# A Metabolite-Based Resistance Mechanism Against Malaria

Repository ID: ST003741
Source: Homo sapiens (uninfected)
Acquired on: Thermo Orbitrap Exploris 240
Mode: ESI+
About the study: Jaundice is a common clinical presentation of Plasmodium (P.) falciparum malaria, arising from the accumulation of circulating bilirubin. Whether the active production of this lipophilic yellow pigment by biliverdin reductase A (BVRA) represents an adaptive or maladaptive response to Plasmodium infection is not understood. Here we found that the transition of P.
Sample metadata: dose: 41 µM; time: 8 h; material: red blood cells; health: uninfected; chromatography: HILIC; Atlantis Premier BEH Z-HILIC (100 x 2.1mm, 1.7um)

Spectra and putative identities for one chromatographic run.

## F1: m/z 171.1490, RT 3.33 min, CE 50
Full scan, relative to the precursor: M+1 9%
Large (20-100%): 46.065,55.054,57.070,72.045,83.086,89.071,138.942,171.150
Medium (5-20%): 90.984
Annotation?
C9H18N2O, seen as [M+H]+; assigned to 3-Cyclohexyl-1,1-dimethylurea, CN(C)C(=O)NC1CCCCC1. Confidence 0.91.
Fragment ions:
  m/z 171.150 precursor
  m/z 89.071 C3H9N2O+
  m/z 83.086 C6H11+ (piece *C1CCCCC1)
  m/z 72.045 C3H6NO+
  m/z 57.070 C4H9+
  m/z 55.054 C4H7+
  m/z 46.065 C2H8N+
Ranked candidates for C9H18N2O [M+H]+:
  3-Cyclohexyl-1,1-dimethylurea, CN(C)C(=O)NC1CCCCC1: 0.91
  none of these: 0.09

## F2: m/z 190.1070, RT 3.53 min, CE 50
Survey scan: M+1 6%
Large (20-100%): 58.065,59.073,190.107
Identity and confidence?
Ion formula C8H16NO4+; adduct and structure open. Confidence 1.00.
Fragment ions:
  m/z 190.107 precursor
  m/z 58.065 C3H8N+

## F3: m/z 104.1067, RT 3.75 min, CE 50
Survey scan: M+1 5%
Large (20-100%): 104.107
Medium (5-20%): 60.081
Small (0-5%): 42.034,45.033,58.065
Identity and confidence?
Ion formula C5H14NO+; adduct and structure open. Confidence 1.00.
Fragment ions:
  m/z 104.107 precursor
  m/z 60.081 C3H10N+
  m/z 58.065 C3H8N+
  m/z 45.033 C2H5O+
  m/z 42.034 C2H4N+

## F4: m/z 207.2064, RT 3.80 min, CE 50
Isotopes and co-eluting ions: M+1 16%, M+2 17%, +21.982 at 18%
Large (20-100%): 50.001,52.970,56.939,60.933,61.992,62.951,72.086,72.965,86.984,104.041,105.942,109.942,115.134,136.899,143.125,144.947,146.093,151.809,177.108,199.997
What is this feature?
Unknown.

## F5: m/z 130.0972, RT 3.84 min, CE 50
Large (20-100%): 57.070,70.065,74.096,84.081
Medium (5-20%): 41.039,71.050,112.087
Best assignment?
C5H12N3O+; most likely C5H11N3O as [M+H]+. No structure assigned. Confidence 0.91.
Fragment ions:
  m/z 112.087 C5H10N3+
  m/z 74.096 C4H12N+
  m/z 71.050 C4H7O+
  m/z 70.065 C4H8N+
  m/z 57.070 C4H9+
  m/z 41.039 C3H5+
Ranked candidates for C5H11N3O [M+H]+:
  4-guanidinobutanal, N=C(N)NCCCC=O: 0.12
  none of these: 0.88

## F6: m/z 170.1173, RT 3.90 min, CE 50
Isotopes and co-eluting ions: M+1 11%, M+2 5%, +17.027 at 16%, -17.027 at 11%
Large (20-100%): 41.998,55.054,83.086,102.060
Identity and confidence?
Ion formula C9H16NO2+; adduct and structure open. Confidence 0.98.
Fragment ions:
  m/z 83.086 C6H11+
  m/z 55.054 C4H7+
  m/z 41.998 CNO+

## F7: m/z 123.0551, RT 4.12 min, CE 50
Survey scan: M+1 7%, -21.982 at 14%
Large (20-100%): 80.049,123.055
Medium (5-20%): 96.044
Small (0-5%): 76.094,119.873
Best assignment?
C6H7N2O+; most likely C6H6N2O as [M+H]+. No structure assigned. Confidence 0.94.
Fragment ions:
  m/z 123.055 precursor
  m/z 96.044 C5H6NO+
  m/z 80.049 C5H6N+
Ranked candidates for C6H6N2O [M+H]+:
  Nicotinamide, NC(=O)c1cccnc1: 0.30
  Isonicotinamide, NC(=O)c1ccncc1: 0.30
  none of these: 0.40

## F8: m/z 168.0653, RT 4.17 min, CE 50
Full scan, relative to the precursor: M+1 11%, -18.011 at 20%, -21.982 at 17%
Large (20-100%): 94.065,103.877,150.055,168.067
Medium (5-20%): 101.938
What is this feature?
C8H10NO3+; most likely C8H9NO3 as [M+H]+. No structure assigned. Confidence 0.94.
Fragment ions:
  m/z 168.067 precursor
  m/z 150.055 C8H8NO2+
  m/z 94.065 C6H8N+
Ranked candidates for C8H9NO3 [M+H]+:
  2-Amino-3-methoxybenzoic acid, COc1cccc(C(=O)O)c1N: 0.37
  Pyridoxal, Cc1ncc(CO)c(C=O)c1O: 0.06
  8-hydroxy-3-oxo-6,7-dihydro-5H-pyrrolizine-2-carbaldehyde, O=CC1=CC2(O)CCCN2C1=O: 0.04
  none of these: 0.53

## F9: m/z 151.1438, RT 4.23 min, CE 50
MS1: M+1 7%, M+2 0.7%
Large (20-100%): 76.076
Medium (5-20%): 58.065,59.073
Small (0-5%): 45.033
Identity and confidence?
Ion formula C6H19N2O2+; adduct and structure open. Class: Organonitrogen compounds. Confidence 1.00.
Fragment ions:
  m/z 76.076 C3H10NO+
  m/z 58.065 C3H8N+

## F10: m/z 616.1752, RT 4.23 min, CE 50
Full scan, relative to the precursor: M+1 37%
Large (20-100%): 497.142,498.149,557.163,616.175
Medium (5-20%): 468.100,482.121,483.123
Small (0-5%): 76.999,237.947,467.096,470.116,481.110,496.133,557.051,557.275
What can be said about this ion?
Unknown.

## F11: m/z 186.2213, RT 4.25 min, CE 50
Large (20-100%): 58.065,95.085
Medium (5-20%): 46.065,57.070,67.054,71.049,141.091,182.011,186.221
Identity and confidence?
Ion formula C12H28N+; adduct and structure open. Confidence 0.99.
Fragment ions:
  m/z 186.221 precursor
  m/z 58.065 C3H8N+
  m/z 57.070 C4H9+
  m/z 46.065 C2H8N+

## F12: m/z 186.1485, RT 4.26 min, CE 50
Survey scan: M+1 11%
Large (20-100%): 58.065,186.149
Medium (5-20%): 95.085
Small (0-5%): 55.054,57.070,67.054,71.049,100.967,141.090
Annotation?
C10H20NO2+; most likely C10H19NO2 as [M+H]+. No structure assigned. Confidence 0.95.
Fragment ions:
  m/z 186.149 precursor
  m/z 141.090 C8H13O2+
  m/z 95.085 C7H11+
  m/z 71.049 C4H7O+
  m/z 67.054 C5H7+
  m/z 58.065 C3H8N+
  m/z 57.070 C4H9+
  m/z 55.054 C4H7+

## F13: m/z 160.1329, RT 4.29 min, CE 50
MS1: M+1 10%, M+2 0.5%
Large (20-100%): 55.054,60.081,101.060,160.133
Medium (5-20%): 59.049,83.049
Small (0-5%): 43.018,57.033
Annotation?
Ion formula C8H18NO2+; adduct and structure open. Confidence 1.00.
Fragment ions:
  m/z 160.133 precursor
  m/z 101.060 C5H9O2+
  m/z 83.049 C5H7O+
  m/z 60.081 C3H10N+
  m/z 59.049 C3H7O+
  m/z 55.054 C4H7+
  m/z 43.018 C2H3O+

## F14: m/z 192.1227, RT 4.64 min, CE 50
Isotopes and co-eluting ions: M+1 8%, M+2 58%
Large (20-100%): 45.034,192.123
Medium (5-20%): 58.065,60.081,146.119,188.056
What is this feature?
Ion formula C8H18NO4+; adduct and structure open. Confidence 1.00.
Fragment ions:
  m/z 192.123 precursor
  m/z 60.081 C3H10N+
  m/z 58.065 C3H8N+
  m/z 45.034 C2H5O+

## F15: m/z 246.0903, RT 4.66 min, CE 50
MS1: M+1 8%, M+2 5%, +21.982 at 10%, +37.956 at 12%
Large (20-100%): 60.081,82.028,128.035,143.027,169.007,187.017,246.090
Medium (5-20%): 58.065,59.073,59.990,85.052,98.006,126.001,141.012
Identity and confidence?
Ion formula C9H16N3O3S+; adduct and structure open. Confidence 0.99.
Fragment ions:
  m/z 246.090 precursor
  m/z 187.017 C6H7N2O3S+
  m/z 169.007 C6H5N2O2S+
  m/z 143.027 C5H7N2OS+
  m/z 141.012 C5H5N2OS+
  m/z 128.035 C5H6NO3+
  m/z 126.001 C5H4NOS+
  m/z 98.006 C4H4NS+
  m/z 82.028 C4H4NO+
  m/z 60.081 C3H10N+
  m/z 59.990 CH2NS+
  m/z 58.065 C3H8N+
Ranked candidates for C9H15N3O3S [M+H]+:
  C[N+](C)(C)C(CC1NC(=S)NC1=O)C(=O)[O-] (in silico): 0.08
  C[N+](C)(C)C(C(=O)[O-])C(O)c1c[nH]c(=S)[nH]1: 0.06
  none of these: 0.86

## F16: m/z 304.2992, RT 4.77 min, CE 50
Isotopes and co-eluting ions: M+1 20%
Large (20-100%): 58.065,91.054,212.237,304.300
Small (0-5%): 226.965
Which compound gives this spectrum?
[M]+ of C21H38N: Benzododecinium, CCCCCCCCCCCC[N+](C)(C)Cc1ccccc1, or an isomer much like it. Class: Benzene and substituted derivatives. Confidence 0.97.
Fragment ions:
  m/z 304.300 precursor
  m/z 212.237 C14H30N+
  m/z 91.054 C7H7+
  m/z 58.065 C3H8N+
Ranked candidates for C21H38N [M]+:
  Benzododecinium, CCCCCCCCCCCC[N+](C)(C)Cc1ccccc1: 0.97
  none of these: 0.03

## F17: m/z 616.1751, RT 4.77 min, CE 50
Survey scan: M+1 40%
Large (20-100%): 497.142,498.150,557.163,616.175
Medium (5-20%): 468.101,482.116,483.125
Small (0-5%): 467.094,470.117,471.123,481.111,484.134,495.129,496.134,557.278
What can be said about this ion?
No confident match or formula.

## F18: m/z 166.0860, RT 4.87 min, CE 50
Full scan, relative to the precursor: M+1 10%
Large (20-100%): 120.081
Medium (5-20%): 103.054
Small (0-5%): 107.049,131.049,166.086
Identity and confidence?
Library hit: Phenylalanine; C9H11NO2; [M+H]+; NC(Cc1ccccc1)C(=O)O.
Fragment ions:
  m/z 166.086 precursor
  m/z 131.049 C9H7O+
  m/z 120.081 C8H10N+
  m/z 107.049 C7H7O+
  m/z 103.054 C8H7+

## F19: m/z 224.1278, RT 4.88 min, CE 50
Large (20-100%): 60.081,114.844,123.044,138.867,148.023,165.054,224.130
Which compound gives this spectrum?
Ion formula C12H18NO3+; adduct and structure open. Confidence 1.00.
Fragment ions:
  m/z 224.130 precursor
  m/z 165.054 C9H9O3+
  m/z 123.044 C7H7O2+
  m/z 60.081 C3H10N+

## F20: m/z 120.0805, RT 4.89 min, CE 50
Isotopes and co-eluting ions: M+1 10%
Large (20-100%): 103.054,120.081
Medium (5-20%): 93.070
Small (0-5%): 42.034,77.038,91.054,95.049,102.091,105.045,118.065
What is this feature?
Ion formula C8H10N+; adduct and structure open. May be an in-source fragment. Confidence 1.00.
Fragment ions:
  m/z 120.081 precursor
  m/z 103.054 C8H7+
  m/z 93.070 C7H9+
  m/z 91.054 C7H7+
  m/z 42.034 C2H4N+
